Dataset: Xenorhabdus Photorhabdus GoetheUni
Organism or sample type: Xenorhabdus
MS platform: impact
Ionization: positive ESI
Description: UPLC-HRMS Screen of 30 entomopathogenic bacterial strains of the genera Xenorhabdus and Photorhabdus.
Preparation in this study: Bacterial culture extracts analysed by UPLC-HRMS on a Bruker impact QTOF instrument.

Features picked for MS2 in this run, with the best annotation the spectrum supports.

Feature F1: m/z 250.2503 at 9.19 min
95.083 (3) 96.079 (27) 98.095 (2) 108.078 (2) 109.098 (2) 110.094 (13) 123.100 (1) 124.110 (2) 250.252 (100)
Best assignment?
Ion formula C17H32N+; adduct and structure open. Confidence 0.97.

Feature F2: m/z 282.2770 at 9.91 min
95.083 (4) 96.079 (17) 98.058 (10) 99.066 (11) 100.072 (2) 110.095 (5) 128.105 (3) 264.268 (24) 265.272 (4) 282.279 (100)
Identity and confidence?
Ion formula C18H36NO+; adduct and structure open. Confidence 0.97.

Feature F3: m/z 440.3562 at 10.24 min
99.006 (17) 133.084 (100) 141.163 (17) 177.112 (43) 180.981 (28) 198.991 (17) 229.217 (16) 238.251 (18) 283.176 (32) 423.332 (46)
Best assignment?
Likely formula C22H46O7 ([M+NH4]+, ion C22H50NO7+). Likely class: Organooxygen compounds. Confidence 0.92.
Candidates for C22H46O7 [M+NH4]+, with the chance of each: CCCCCCCCCCOCCOCCOCCOCCOCCOCCO: 48%; CC(C)CCCCCCCOCCOCCOCCOCCOCCOCCO: 5%; other: 47%

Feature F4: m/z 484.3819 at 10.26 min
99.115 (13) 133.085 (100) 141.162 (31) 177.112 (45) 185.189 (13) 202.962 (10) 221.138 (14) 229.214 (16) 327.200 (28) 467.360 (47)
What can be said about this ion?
Ion formula C24H54NO8+; adduct and structure open. Likely class: Organooxygen compounds. Confidence 1.00.

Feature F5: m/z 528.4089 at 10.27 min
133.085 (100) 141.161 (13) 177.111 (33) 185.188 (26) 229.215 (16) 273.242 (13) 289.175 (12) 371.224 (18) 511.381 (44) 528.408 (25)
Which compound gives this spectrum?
Likely formula C26H54O9 ([M+NH4]+, ion C26H58NO9+). Likely class: Organooxygen compounds. Confidence 0.92.
Candidates for C26H54O9 [M+NH4]+, with the chance of each: CCCCCCCCCCOCCOCCOCCOCCOCCOCCOCCOCCO: 53%; CC(C)CCCCCCCOCCOCCOCCOCCOCCOCCOCCOCCO: 4%; other: 43%
